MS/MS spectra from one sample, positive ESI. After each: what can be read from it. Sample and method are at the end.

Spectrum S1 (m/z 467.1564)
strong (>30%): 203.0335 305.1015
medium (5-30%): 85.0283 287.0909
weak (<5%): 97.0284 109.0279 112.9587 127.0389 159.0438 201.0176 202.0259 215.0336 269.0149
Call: C22H27O11+; most likely C22H26O11 as [M+H]+. No structure assigned. Likely class: Coumarins and derivatives. Confidence 1.00. Retention time: 238 s.
Chance of each structure for C22H26O11 [M+H]+: CC(C)(OC1OC(CO)C(O)C(O)C1O)C(O)COc1c2ccoc2cc2oc(=O)ccc12 (0.27); CC(C)(OC1OC(CO)C(O)C(O)C1O)C(O)COc1c2occc2cc2ccc(=O)oc12 (0.04); something else (0.69)
Peak assignments: m/z 85.0283 C4H5O2+; m/z 203.0335 C11H7O4+; m/z 287.0909 C16H15O5+; m/z 305.1015 C16H17O6+

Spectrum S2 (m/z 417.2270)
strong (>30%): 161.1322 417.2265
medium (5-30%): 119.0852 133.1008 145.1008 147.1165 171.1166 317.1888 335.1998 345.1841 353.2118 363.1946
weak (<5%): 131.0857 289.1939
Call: C24H33O6+; most likely C24H32O6 as [M+H]+. No structure assigned. Likely class: Steroids and steroid derivatives. Confidence 0.96. Retention time: 239 s.
Chance of each structure for C24H32O6 [M+H]+: Hellebrigenin, CC12CCC3C(CCC4(O)CC(O)CCC34C=O)C1(O)CCC2c1ccc(=O)oc1 (0.30); Arenobufagin, CC12CCC(O)CC1CCC1C2C(O)C(=O)C2(C)C(c3ccc(=O)oc3)CCC12O (0.22); CC12CCC(O)CC1CC(O)C1C2CC(O)C2(C)C(c3ccc(=O)oc3)CC3OC312 (0.08); CC12C(O)CC(O)CC1CCC1C2CC(O)C2(C)C(c3ccc(=O)oc3)CC3OC312 (0.07); CC12CCC3C(CCC4CC(O)CCC43C=O)C1(O)CC(O)C2c1ccc(=O)oc1 (0.06); something else (0.27)
Peak assignments: m/z 119.0852 C9H11+; m/z 131.0857 C10H11+; m/z 133.1008 C10H13+; m/z 145.1008 C11H13+; m/z 147.1165 C11H15+; m/z 161.1322 C12H17+; m/z 171.1166 C13H15+; m/z 289.1939 C22H25+; m/z 317.1888 C23H25O+; m/z 335.1998 C23H27O2+; m/z 345.1841 C24H25O2+; m/z 353.2118 C23H29O3+; m/z 363.1946 C24H27O3+; m/z 417.2265 C24H33O6+ (precursor)

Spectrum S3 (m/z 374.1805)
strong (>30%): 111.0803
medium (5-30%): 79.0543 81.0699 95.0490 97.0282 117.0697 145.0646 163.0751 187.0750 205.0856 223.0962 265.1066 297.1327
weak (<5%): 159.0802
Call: Neutral formula C17H24O8 ([M+NH4]+); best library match [(E)-3-acetyloxy-7-hydroxy-6-methoxy-7-(6-oxo-2,3-dihydropyran-2-yl)hept-4-en-2-yl] acetate, SMILES C1(=O)C=CCC(C(O)C(C=CC(OC(C)=O)C(C)OC(C)=O)OC)O1. Retention time: 242 s.
Peak assignments: m/z 79.0543 C6H7+; m/z 81.0699 C6H9+; m/z 95.0490 C6H7O+; m/z 97.0282 C5H5O2+ (piece *C1CC=CC(=O)O1); m/z 111.0803 C7H11O+; m/z 117.0697 C9H9+; m/z 145.0646 C10H9O+; m/z 159.0802 C11H11O+; m/z 163.0751 C10H11O2+; m/z 187.0750 C12H11O2+; m/z 205.0856 C12H13O3+; m/z 223.0962 C12H15O4+; m/z 265.1066 C14H17O5+; m/z 297.1327 C15H21O6+

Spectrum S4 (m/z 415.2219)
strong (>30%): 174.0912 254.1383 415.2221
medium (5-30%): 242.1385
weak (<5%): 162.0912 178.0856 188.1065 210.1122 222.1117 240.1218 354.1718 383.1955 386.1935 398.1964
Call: Formula C23H30N2O5, ion [M+H]+. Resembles Methyle reserpate (COC(=O)C1C2CC3c4[nH]c5cc(OC)ccc5c4CCN3CC2CC(O)C1OC) but not peak for peak; possibly an isomer. Retention time: 234 s.
Peak assignments: m/z 162.0912 C10H12NO+; m/z 174.0912 C11H12NO+; m/z 178.0856 C10H12NO2+; m/z 188.1065 C12H14NO+; m/z 210.1122 C11H16NO3+; m/z 222.1117 C12H16NO3+; m/z 240.1218 C12H18NO4+; m/z 242.1385 C12H20NO4+; m/z 254.1383 C13H20NO4+; m/z 383.1955 C22H27N2O4+; m/z 398.1964 C23H28NO5+; m/z 415.2221 C23H31N2O5+ (precursor)

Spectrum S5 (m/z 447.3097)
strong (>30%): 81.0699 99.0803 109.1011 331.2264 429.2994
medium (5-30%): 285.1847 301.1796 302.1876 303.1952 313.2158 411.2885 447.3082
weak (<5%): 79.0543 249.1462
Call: [M+H-H2O]+ of Ecdysone (C27H44O6); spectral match. CC(C(O)CCC(C)(C)O)C1CCC2(O)C3=CC(=O)C4CC(O)C(O)CC4(C)C3CCC12C. Retention time: 244 s.
Peak assignments: m/z 79.0543 C6H7+; m/z 81.0699 C6H9+; m/z 99.0803 C6H11O+; m/z 109.1011 C8H13+; m/z 285.1847 C19H25O2+; m/z 301.1796 C19H25O3+; m/z 303.1952 C19H27O3+; m/z 313.2158 C21H29O2+; m/z 331.2264 C21H31O3+; m/z 411.2885 C27H39O3+; m/z 429.2994 C27H41O4+; m/z 447.3082 C27H43O5+ (precursor)

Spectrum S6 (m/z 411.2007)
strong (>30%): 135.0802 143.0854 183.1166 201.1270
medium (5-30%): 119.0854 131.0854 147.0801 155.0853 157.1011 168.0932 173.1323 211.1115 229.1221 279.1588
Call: [M+H]+ of C21H30O8; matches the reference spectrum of C=CC1(C)CC(OC(=O)C(=C)C(O)CO)C(C(=C)C(=O)OC)C(O)C1C(=C)CO. Retention time: 230 s.
Peak assignments: m/z 119.0854 C9H11+; m/z 131.0854 C10H11+; m/z 135.0802 C9H11O+; m/z 143.0854 C11H11+; m/z 147.0801 C10H11O+; m/z 155.0853 C12H11+; m/z 157.1011 C12H13+; m/z 168.0932 C13H12+•; m/z 173.1323 C13H17+; m/z 183.1166 C14H15+; m/z 201.1270 C14H17O+; m/z 211.1115 C15H15O+; m/z 229.1221 C15H17O2+

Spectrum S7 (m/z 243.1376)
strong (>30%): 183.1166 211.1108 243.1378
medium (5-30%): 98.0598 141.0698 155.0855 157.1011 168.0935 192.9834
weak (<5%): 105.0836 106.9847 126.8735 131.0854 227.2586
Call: Composition C16H19O2+; not identified further. Confidence 1.00. Retention time: 232 s.
Peak assignments: m/z 131.0854 C10H11+; m/z 141.0698 C11H9+; m/z 155.0855 C12H11+; m/z 157.1011 C12H13+; m/z 168.0935 C13H12+•; m/z 183.1166 C14H15+; m/z 211.1108 C15H15O+; m/z 243.1378 C16H19O2+ (precursor)

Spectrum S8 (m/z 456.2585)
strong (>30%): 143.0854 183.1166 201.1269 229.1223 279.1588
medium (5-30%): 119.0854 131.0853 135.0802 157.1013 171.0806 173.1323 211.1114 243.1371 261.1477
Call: C23H38NO8+; most likely C23H34O8 as [M+NH4]+. No structure assigned. Confidence 0.99. Retention time: 230 s.
Peak assignments: m/z 119.0854 C9H11+; m/z 131.0853 C10H11+; m/z 135.0802 C9H11O+; m/z 143.0854 C11H11+; m/z 157.1013 C12H13+; m/z 171.0806 C12H11O+; m/z 173.1323 C13H17+; m/z 183.1166 C14H15+; m/z 201.1269 C14H17O+; m/z 211.1114 C15H15O+; m/z 229.1223 C15H17O2+; m/z 243.1371 C16H19O2+; m/z 261.1477 C16H21O3+; m/z 279.1588 C16H23O4+

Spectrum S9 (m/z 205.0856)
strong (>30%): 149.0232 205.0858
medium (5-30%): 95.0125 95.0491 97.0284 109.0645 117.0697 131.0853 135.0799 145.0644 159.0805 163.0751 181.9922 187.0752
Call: Composition C12H13O3+; not identified further. Confidence 0.99. Retention time: 243 s.
Peak assignments: m/z 95.0125 C5H3O2+; m/z 95.0491 C6H7O+; m/z 97.0284 C5H5O2+; m/z 109.0645 C7H9O+; m/z 117.0697 C9H9+; m/z 131.0853 C10H11+; m/z 135.0799 C9H11O+; m/z 145.0644 C10H9O+; m/z 149.0232 C8H5O3+; m/z 159.0805 C11H11O+; m/z 163.0751 C10H11O2+; m/z 187.0752 C12H11O2+; m/z 205.0858 C12H13O3+ (precursor)

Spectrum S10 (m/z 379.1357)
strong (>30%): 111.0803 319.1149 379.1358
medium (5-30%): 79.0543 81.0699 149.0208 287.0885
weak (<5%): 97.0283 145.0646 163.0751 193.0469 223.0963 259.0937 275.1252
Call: Composition C17H24NaO8+; not identified further. Confidence 0.99. Retention time: 241 s.
Peak assignments: m/z 79.0543 C6H7+; m/z 81.0699 C6H9+; m/z 111.0803 C7H11O+; m/z 149.0208 C6H6NaO3+; m/z 287.0885 C14H16NaO5+; m/z 319.1149 C15H20NaO6+; m/z 379.1358 C17H24NaO8+ (precursor)

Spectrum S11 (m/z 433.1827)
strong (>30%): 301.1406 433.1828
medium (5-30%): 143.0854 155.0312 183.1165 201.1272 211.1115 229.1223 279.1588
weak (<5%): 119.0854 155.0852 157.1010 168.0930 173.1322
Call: C21H30NaO8+; most likely C21H30O8 as [M+Na]+. No structure assigned. Confidence 0.98. Retention time: 230 s.
Chance of each structure for C21H30O8 [M+Na]+: C=CC1(C)CC(OC(=O)C(=C)C(O)CO)C(C(=C)C(=O)OC)C(O)C1C(=C)CO (0.30); C=C(C(=O)OC1CC(C)(OC)C2CCC(CO)=CC2C1C(=C)C(=O)O)C(O)CO (0.08); something else (0.62)
Peak assignments: m/z 119.0854 C9H11+; m/z 143.0854 C11H11+; m/z 155.0312 C5H8NaO4+; m/z 155.0852 C12H11+; m/z 157.1010 C12H13+; m/z 183.1165 C14H15+; m/z 201.1272 C14H17O+; m/z 211.1115 C15H15O+; m/z 229.1223 C15H17O2+; m/z 279.1588 C16H23O4+; m/z 301.1406 C16H22NaO4+; m/z 433.1828 C21H30NaO8+ (precursor)

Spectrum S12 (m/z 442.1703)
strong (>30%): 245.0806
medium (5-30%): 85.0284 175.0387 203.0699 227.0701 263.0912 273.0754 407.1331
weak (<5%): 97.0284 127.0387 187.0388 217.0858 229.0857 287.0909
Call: Praeroside II, C20H24O10, [M+NH4]+, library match (level 2). SMILES CC1(C)Oc2ccc3ccc(=O)oc3c2C(O)C1OC1OC(CO)C(O)C(O)C1O No standard was run, so an isomer is possible. Retention time: 220 s.
Peak assignments: m/z 85.0284 C4H5O2+; m/z 203.0699 C12H11O3+; m/z 227.0701 C14H11O3+; m/z 229.0857 C14H13O3+; m/z 245.0806 C14H13O4+; m/z 263.0912 C14H15O5+

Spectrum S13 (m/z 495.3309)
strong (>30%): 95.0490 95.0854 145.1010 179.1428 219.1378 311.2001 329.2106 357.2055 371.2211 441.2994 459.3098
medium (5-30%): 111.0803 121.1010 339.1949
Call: [M+H]+ of C28H46O7; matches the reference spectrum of CC(CC(O)C(C)(O)C1CCC2(O)C3=C(CCC12C)C1(C)CC(O)C(O)CC1C(=O)C3)C(C)(C)O. Retention time: 230 s.
Peak assignments: m/z 95.0490 C6H7O+; m/z 95.0854 C7H11+; m/z 111.0803 C7H11O+; m/z 121.1010 C9H13+; m/z 145.1010 C11H13+; m/z 179.1428 C12H19O+; m/z 219.1378 C14H19O2+; m/z 441.2994 C28H41O4+; m/z 459.3098 C28H43O5+

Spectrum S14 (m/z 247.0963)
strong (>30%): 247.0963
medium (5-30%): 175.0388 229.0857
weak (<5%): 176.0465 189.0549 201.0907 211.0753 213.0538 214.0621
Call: Marmesin, C14H14O4, [M+H]+, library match (level 2). SMILES CC(C)(O)C1Cc2cc3ccc(=O)oc3cc2O1. Retention time: 247 s.
Peak assignments: m/z 175.0388 C10H7O3+; m/z 211.0753 C14H11O2+; m/z 229.0857 C14H13O3+; m/z 247.0963 C14H15O4+ (precursor)

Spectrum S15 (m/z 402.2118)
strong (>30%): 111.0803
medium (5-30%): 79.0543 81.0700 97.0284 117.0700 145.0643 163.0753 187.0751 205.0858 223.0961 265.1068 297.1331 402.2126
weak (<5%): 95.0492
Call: C19H32NO8+; most likely C19H28O8 as [M+NH4]+. No structure assigned. Likely class: Carboxylic acids and derivatives. Confidence 0.99. Retention time: 242 s.
Chance of each structure for C19H28O8 [M+NH4]+: CCCC(=O)OC(C=CC(OC)C(O)C1CC=CC(=O)O1)C(C)OC(C)=O (in silico) (0.11); something else (0.89)
Peak assignments: m/z 79.0543 C6H7+; m/z 81.0700 C6H9+; m/z 95.0492 C6H7O+; m/z 97.0284 C5H5O2+; m/z 111.0803 C7H11O+; m/z 117.0700 C9H9+; m/z 145.0643 C10H9O+; m/z 163.0753 C10H11O2+; m/z 187.0751 C12H11O2+; m/z 205.0858 C12H13O3+; m/z 223.0961 C12H15O4+; m/z 297.1331 C15H21O6+; m/z 402.2126 C19H32NO8+ (precursor)

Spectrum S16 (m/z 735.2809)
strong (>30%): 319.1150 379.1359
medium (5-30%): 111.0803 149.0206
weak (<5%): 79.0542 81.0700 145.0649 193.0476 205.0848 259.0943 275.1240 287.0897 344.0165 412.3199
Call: Composition C34H48NaO16+; not identified further. Confidence 1.00. Retention time: 242 s.
Peak assignments: m/z 111.0803 C7H11O+; m/z 149.0206 C6H6NaO3+; m/z 319.1150 C15H20NaO6+; m/z 379.1359 C17H24NaO8+

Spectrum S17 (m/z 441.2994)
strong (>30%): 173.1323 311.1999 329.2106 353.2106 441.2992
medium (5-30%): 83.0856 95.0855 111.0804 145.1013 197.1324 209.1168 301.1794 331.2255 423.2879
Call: Composition C28H41O4+; not identified further. Confidence 0.97. Retention time: 231 s.
Peak assignments: m/z 83.0856 C6H11+; m/z 95.0855 C7H11+; m/z 111.0804 C7H11O+; m/z 145.1013 C11H13+; m/z 173.1323 C13H17+; m/z 197.1324 C15H17+; m/z 209.1168 C12H17O3+; m/z 301.1794 C19H25O3+; m/z 311.1999 C21H27O2+; m/z 329.2106 C21H29O3+; m/z 331.2255 C21H31O3+; m/z 353.2106 C23H29O3+; m/z 423.2879 C28H39O3+; m/z 441.2992 C28H41O4+ (precursor)

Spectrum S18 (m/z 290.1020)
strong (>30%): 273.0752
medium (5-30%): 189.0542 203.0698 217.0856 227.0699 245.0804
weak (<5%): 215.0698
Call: C15H16NO5+; most likely C15H12O5 as [M+NH4]+. No structure assigned. Confidence 0.95. Retention time: 232 s.
Chance of each structure for C15H12O5 [M+NH4]+: 7-methoxy-8-(3-methyl-5-oxo-2H-furan-4-yl)chromen-2-one, COc1ccc2ccc(=O)oc2c1C1=C(C)COC1=O (0.39); 7-methoxy-8-(4-methyl-5-oxo-2H-furan-3-yl)chromen-2-one, COc1ccc2ccc(=O)oc2c1C1=C(C)C(=O)OC1 (0.18); 7-methoxy-6-(4-methyl-5-oxo-2H-furan-2-yl)chromen-2-one, COc1cc2oc(=O)ccc2cc1C1C=C(C)C(=O)O1 (0.04); something else (0.39)
Peak assignments: m/z 189.0542 C11H9O3+; m/z 203.0698 C12H11O3+; m/z 215.0698 C13H11O3+; m/z 217.0856 C13H13O3+; m/z 227.0699 C14H11O3+; m/z 245.0804 C14H13O4+; m/z 273.0752 C15H13O5+

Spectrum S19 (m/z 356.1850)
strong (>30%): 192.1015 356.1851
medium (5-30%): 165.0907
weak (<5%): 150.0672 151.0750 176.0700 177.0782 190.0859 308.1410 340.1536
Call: [M+H]+ of Tetrahydropalmatine (C21H25NO4); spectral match. COc1cc2c(cc1OC)C1Cc3ccc(OC)c(OC)c3CN1CC2. Retention time: 234 s.
Peak assignments: m/z 151.0750 C9H11O2+; m/z 165.0907 C10H13O2+; m/z 176.0700 C10H10NO2+; m/z 190.0859 C11H12NO2+; m/z 192.1015 C11H14NO2+; m/z 340.1536 C20H22NO4+; m/z 356.1851 C21H26NO4+ (precursor)

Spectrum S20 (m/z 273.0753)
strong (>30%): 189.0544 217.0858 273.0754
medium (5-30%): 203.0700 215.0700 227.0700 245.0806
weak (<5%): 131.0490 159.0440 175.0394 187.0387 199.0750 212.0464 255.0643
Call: [M+H]+, C15H12O5, COc1ccc2ccc(=O)oc2c1C1=C(C)COC1=O, 7-methoxy-8-(3-methyl-5-oxo-2H-furan-4-yl)chromen-2-one [level 2] May be an in-source fragment of S18. Retention time: 234 s.
Peak assignments: m/z 131.0490 C9H7O+; m/z 159.0440 C10H7O2+; m/z 175.0394 C10H7O3+ (piece *c1c(OC)ccc2ccc(=O)oc12); m/z 187.0387 C11H7O3+; m/z 189.0544 C11H9O3+; m/z 199.0750 C13H11O2+; m/z 203.0700 C12H11O3+; m/z 215.0700 C13H11O3+; m/z 217.0858 C13H13O3+; m/z 227.0700 C14H11O3+; m/z 245.0806 C14H13O4+; m/z 255.0643 C15H11O4+; m/z 273.0754 C15H13O5+ (precursor)

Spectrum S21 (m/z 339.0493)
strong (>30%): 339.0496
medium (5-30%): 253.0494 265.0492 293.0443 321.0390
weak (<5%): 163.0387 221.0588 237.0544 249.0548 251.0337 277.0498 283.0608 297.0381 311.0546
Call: Composition C18H11O7+; not identified further. Confidence 1.00. Retention time: 219 s.
Peak assignments: m/z 221.0588 C15H9O2+; m/z 237.0544 C15H9O3+; m/z 249.0548 C16H9O3+; m/z 253.0494 C15H9O4+; m/z 265.0492 C16H9O4+; m/z 277.0498 C17H9O4+; m/z 283.0608 C16H11O5+; m/z 293.0443 C17H9O5+; m/z 297.0381 C16H9O6+; m/z 311.0546 C17H11O6+; m/z 339.0496 C18H11O7+ (precursor)

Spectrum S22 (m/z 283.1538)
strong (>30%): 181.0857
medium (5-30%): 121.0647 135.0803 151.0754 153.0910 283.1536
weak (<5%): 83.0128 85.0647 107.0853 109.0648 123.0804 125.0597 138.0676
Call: Composition C15H23O5+; not identified further. Confidence 0.99. Retention time: 226 s.
Peak assignments: m/z 107.0853 C8H11+; m/z 121.0647 C8H9O+; m/z 123.0804 C8H11O+; m/z 135.0803 C9H11O+; m/z 151.0754 C9H11O2+; m/z 153.0910 C9H13O2+; m/z 181.0857 C10H13O3+; m/z 283.1536 C15H23O5+ (precursor)

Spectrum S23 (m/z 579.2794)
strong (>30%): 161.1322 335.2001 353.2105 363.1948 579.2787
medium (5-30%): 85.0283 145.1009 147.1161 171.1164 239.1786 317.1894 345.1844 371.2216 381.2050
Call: Formula C30H42O11, ion [M+H]+. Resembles Hellebrigenin glucoside (CC12CCC3C(CCC4(O)CC(OC5OC(CO)C(O)C(O)C5O)CCC34C=O)C1(O)CCC2c1ccc(=O)oc1) but not peak for peak; possibly an isomer. Retention time: 239 s.
Peak assignments: m/z 145.1009 C11H13+; m/z 147.1161 C11H15+; m/z 161.1322 C12H17+; m/z 171.1164 C13H15+; m/z 239.1786 C18H23+; m/z 335.2001 C23H27O2+; m/z 353.2105 C23H29O3+; m/z 371.2216 C23H31O4+; m/z 381.2050 C24H29O4+; m/z 579.2787 C30H43O11+ (precursor)

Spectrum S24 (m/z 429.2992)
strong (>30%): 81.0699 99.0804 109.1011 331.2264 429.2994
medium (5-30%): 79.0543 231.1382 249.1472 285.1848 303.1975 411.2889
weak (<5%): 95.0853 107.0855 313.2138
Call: Composition C27H41O4+; not identified further. Confidence 1.00. Retention time: 244 s.
Peak assignments: m/z 79.0543 C6H7+; m/z 81.0699 C6H9+; m/z 95.0853 C7H11+; m/z 99.0804 C6H11O+; m/z 107.0855 C8H11+; m/z 109.1011 C8H13+; m/z 231.1382 C15H19O2+; m/z 285.1848 C19H25O2+; m/z 331.2264 C21H31O3+; m/z 411.2889 C27H39O3+; m/z 429.2994 C27H41O4+ (precursor)

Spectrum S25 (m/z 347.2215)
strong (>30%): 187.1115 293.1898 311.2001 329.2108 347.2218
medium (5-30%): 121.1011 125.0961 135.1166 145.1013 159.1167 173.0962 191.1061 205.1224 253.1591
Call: Composition C21H31O4+; not identified further. Confidence 1.00. Retention time: 231 s.
Peak assignments: m/z 121.1011 C9H13+; m/z 125.0961 C8H13O+; m/z 135.1166 C10H15+; m/z 145.1013 C11H13+; m/z 159.1167 C12H15+; m/z 173.0962 C12H13O+; m/z 187.1115 C13H15O+; m/z 191.1061 C12H15O2+; m/z 205.1224 C13H17O2+; m/z 253.1591 C18H21O+; m/z 293.1898 C21H25O+; m/z 311.2001 C21H27O2+; m/z 329.2108 C21H29O3+; m/z 347.2218 C21H31O4+ (precursor)

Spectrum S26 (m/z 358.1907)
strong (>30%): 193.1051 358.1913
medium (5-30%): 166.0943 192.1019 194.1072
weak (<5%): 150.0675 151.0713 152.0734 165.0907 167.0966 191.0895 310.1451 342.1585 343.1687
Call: No annotation. Retention time: 238 s.

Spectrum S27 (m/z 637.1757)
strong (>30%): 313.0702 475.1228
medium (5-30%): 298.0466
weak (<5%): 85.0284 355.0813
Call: Germanasim E, C29H32O16, [M+H]+, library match (level 2). SMILES COc1c2c(cc3occ(-c4ccc(OC5OC(COC6OC(CO)C(O)C(O)C6O)C(O)C(O)C5O)cc4)c(=O)c13)OCO2 A positional isomer or stereoisomer could give the same spectrum. Retention time: 233 s.
Peak assignments: m/z 85.0284 C4H5O2+; m/z 298.0466 C16H10O6+•; m/z 313.0702 C17H13O6+; m/z 355.0813 C19H15O7+; m/z 475.1228 C23H23O11+

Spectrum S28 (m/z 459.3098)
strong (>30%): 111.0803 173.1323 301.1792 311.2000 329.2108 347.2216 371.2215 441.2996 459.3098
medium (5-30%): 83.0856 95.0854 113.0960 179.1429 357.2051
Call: Composition C28H43O5+; not identified further. Confidence 1.00. Retention time: 230 s.
Peak assignments: m/z 83.0856 C6H11+; m/z 95.0854 C7H11+; m/z 111.0803 C7H11O+; m/z 113.0960 C7H13O+; m/z 173.1323 C13H17+; m/z 179.1429 C12H19O+; m/z 301.1792 C19H25O3+; m/z 311.2000 C21H27O2+; m/z 329.2108 C21H29O3+; m/z 347.2216 C21H31O4+; m/z 357.2051 C22H29O4+; m/z 371.2215 C23H31O4+; m/z 441.2996 C28H41O4+; m/z 459.3098 C28H43O5+ (precursor)

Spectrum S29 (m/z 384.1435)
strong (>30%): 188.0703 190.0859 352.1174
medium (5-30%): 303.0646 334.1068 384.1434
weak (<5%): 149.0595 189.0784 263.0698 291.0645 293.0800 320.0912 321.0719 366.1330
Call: Rhoeadine, C21H21NO6, [M+H]+, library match (level 2). SMILES c1c2c(cc3c1C1OC(OC)c4c(ccc5c4OCO5)C1N(C)CC3)OCO2. Retention time: 235 s.
Peak assignments: m/z 149.0595 C9H9O2+; m/z 188.0703 C11H10NO2+; m/z 190.0859 C11H12NO2+; m/z 263.0698 C17H11O3+; m/z 291.0645 C18H11O4+; m/z 293.0800 C18H13O4+; m/z 303.0646 C19H11O4+; m/z 320.0912 C19H14NO4+; m/z 334.1068 C20H16NO4+; m/z 352.1174 C20H18NO5+; m/z 366.1330 C21H20NO5+; m/z 384.1434 C21H22NO6+ (precursor)

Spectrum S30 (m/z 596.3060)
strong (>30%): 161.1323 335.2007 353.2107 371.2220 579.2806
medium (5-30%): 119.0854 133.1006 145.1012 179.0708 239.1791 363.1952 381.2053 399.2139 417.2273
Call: Level 3: C30H42O11 | [M+NH4]+ | Hellebrigenin glucoside or isomer | CC12CCC3C(CCC4(O)CC(OC5OC(CO)C(O)C(O)C5O)CCC34C=O)C1(O)CCC2c1ccc(=O)oc1. Retention time: 240 s.
Peak assignments: m/z 119.0854 C9H11+; m/z 133.1006 C10H13+; m/z 145.1012 C11H13+; m/z 161.1323 C12H17+; m/z 353.2107 C23H29O3+; m/z 371.2220 C23H31O4+; m/z 417.2273 C24H33O6+; m/z 579.2806 C30H43O11+

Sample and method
Instrument: Q Exactive
Sample: material: NIH natural product standard mixture; treatment: post-column ammonium acetate
Data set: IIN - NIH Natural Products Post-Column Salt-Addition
